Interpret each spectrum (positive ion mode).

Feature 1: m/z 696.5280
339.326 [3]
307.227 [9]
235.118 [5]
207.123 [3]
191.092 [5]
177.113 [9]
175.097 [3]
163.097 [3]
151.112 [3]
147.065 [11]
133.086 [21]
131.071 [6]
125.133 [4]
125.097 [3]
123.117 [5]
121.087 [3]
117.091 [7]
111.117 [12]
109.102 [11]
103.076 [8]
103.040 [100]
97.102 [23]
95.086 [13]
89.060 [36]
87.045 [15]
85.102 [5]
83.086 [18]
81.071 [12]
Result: Ion C36H74NO11+, likely [M+NH4]+ of C36H70O11; structure open. Confidence 0.97. Retention 639 s.
Ranked candidates for C36H70O11 [M+NH4]+: 0.17 CCCCCCCCC=CCCCCCCCCOCCOCCOCCOCCOCCOCCOCCOCCOCC(=O)O (in silico); 0.83 not listed
Peak assignments: m/z 81.071 C6H9+; m/z 83.086 C6H11+; m/z 85.102 C6H13+; m/z 87.045 C4H7O2+; m/z 89.060 C4H9O2+; m/z 95.086 C7H11+; m/z 97.102 C7H13+; m/z 103.040 C4H7O3+; m/z 103.076 C5H11O2+; m/z 109.102 C8H13+; m/z 111.117 C8H15+; m/z 117.091 C6H13O2+; m/z 123.117 C9H15+; m/z 125.133 C9H17+; m/z 131.071 C6H11O3+; m/z 133.086 C6H13O3+; m/z 147.065 C6H11O4+; m/z 177.113 C8H17O4+; m/z 191.092 C8H15O5+; m/z 235.118 C10H19O6+; m/z 307.227 C19H31O3+

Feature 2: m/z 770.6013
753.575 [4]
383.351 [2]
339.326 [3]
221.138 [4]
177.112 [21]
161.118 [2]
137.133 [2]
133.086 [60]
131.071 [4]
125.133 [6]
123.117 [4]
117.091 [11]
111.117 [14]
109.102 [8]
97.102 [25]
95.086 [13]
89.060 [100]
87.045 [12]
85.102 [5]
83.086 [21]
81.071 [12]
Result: Ion C40H84NO12+, likely [M+NH4]+ of C40H80O12; structure open. Confidence 0.98. Retention 640 s.
Ranked candidates for C40H80O12 [M+NH4]+: 0.20 CCCCCCCCC=CCCCCCCCCOCCOCCOCCOCCOCCOCCOCCOCCOCCOCCOCCO (in silico); 0.80 not listed
Peak assignments: m/z 81.071 C6H9+; m/z 83.086 C6H11+; m/z 85.102 C6H13+; m/z 87.045 C4H7O2+; m/z 89.060 C4H9O2+; m/z 95.086 C7H11+; m/z 97.102 C7H13+; m/z 109.102 C8H13+; m/z 111.117 C8H15+; m/z 117.091 C6H13O2+; m/z 125.133 C9H17+; m/z 133.086 C6H13O3+; m/z 177.112 C8H17O4+

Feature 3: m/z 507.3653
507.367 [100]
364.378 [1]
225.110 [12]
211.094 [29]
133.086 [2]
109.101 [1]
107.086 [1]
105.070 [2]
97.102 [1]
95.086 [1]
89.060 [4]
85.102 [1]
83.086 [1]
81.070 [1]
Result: Ion C28H52NaO6+, likely [M+Na]+ of C28H52O6; structure open. This ion alone may not settle the call. Confidence 0.91. Retention 641 s.
Peak assignments: m/z 81.070 C6H9+; m/z 85.102 C6H13+; m/z 105.070 C8H9+; m/z 211.094 C9H16NaO4+; m/z 225.110 C10H18NaO4+; m/z 507.367 precursor

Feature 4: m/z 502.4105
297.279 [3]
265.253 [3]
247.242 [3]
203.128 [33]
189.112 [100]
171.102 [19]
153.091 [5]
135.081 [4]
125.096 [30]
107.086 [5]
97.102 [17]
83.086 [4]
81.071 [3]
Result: Ion C28H56NO6+, likely [M+NH4]+ of C28H52O6; structure open. Confidence 0.99. Retention 642 s.
Peak assignments: m/z 83.086 C6H11+; m/z 97.102 C7H13+; m/z 107.086 C8H11+; m/z 125.096 C8H13O+; m/z 153.091 C9H13O2+; m/z 171.102 C9H15O3+; m/z 189.112 C9H17O4+; m/z 203.128 C10H19O4+

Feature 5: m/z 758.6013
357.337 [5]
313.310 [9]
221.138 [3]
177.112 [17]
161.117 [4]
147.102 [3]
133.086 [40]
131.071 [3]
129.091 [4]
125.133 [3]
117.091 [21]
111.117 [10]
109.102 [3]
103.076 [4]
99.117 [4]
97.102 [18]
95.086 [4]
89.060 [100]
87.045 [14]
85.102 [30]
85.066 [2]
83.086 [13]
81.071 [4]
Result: Ion C39H84NO12+, likely [M+NH4]+ of C39H80O12; structure open. Class: Organooxygen compounds. Confidence 0.95. Retention 643 s.
Ranked candidates for C39H80O12 [M+NH4]+: 0.08 CCCCCCCCCCCCOCC(C)OCC(C)OCC(C)OCC(C)OCC(C)OCCOCCOCCOCCOCCOCCO; 0.04 CCCCCCCCCCCCCCCCCOCCOCCOCCOCCOCCOCCOCCOCCOCCOCCOCCO; 0.88 not listed
Peak assignments: m/z 83.086 C6H11+; m/z 85.102 C6H13+; m/z 87.045 C4H7O2+; m/z 89.060 C4H9O2+; m/z 97.102 C7H13+; m/z 103.076 C5H11O2+; m/z 111.117 C8H15+; m/z 117.091 C6H13O2+; m/z 133.086 C6H13O3+; m/z 161.117 C8H17O3+; m/z 177.112 C8H17O4+; m/z 313.310 C20H41O2+; m/z 357.337 C22H45O3+

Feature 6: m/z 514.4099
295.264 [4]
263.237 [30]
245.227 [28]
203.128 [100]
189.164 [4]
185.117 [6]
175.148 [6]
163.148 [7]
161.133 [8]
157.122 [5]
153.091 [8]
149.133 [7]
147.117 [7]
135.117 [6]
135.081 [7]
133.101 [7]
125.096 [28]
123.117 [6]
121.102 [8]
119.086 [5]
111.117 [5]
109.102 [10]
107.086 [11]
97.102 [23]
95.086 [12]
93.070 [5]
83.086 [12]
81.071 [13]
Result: The ion is C29H56NO6+. Class: Fatty Acyls. Confidence 0.99. Retention 651 s.
Peak assignments: m/z 81.071 C6H9+; m/z 83.086 C6H11+; m/z 93.070 C7H9+; m/z 95.086 C7H11+; m/z 97.102 C7H13+; m/z 107.086 C8H11+; m/z 109.102 C8H13+; m/z 111.117 C8H15+; m/z 119.086 C9H11+; m/z 121.102 C9H13+; m/z 123.117 C9H15+; m/z 125.096 C8H13O+; m/z 133.101 C10H13+; m/z 135.081 C9H11O+; m/z 135.117 C10H15+; m/z 147.117 C11H15+; m/z 149.133 C11H17+; m/z 153.091 C9H13O2+; m/z 157.122 C9H17O2+; m/z 161.133 C12H17+; m/z 163.148 C12H19+; m/z 175.148 C13H19+; m/z 185.117 C10H17O3+; m/z 189.164 C14H21+; m/z 203.128 C10H19O4+; m/z 245.227 C18H29+; m/z 263.237 C18H31O+; m/z 295.264 C19H35O2+

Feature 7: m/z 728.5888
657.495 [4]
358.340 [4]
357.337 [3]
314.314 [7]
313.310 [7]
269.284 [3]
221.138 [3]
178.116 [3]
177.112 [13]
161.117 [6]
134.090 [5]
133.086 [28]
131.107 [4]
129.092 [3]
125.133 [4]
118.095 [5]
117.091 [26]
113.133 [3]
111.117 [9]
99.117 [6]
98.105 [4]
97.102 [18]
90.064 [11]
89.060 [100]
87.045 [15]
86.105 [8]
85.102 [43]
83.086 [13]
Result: Ion C38H82NO11+, likely [M+NH4]+ of C38H78O11; structure open. Confidence 0.95. Retention 651 s.
Ranked candidates for C38H78O11 [M+NH4]+: 0.52 CCCCCCCCCCCCCCCCCCOCCOCCOCCOCCOCCOCCOCCOCCOCCOCCO; 0.48 not listed
Peak assignments: m/z 83.086 C6H11+; m/z 85.102 C6H13+; m/z 87.045 C4H7O2+; m/z 97.102 C7H13+; m/z 99.117 C7H15+; m/z 111.117 C8H15+; m/z 117.091 C6H13O2+; m/z 125.133 C9H17+; m/z 131.107 C7H15O2+; m/z 161.117 C8H17O3+; m/z 313.310 C20H41O2+

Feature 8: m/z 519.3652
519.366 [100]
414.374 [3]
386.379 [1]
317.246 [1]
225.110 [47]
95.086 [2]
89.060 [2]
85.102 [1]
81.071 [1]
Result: Ion C29H52NaO6+, likely [M+Na]+ of C29H52O6; structure open. Confidence 0.92. Retention 651 s.
Peak assignments: m/z 225.110 C10H18NaO4+; m/z 519.366 precursor

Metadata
Organism: Mus musculus
Mass spectrometer: Q Exactive
Study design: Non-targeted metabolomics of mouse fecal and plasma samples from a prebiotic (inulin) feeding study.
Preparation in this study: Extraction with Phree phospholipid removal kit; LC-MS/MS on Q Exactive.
Treatment: inulin prebiotic
Material: feces
Extract: Phree phospholipid removal kit
Study: Plasma and Fecal Samples
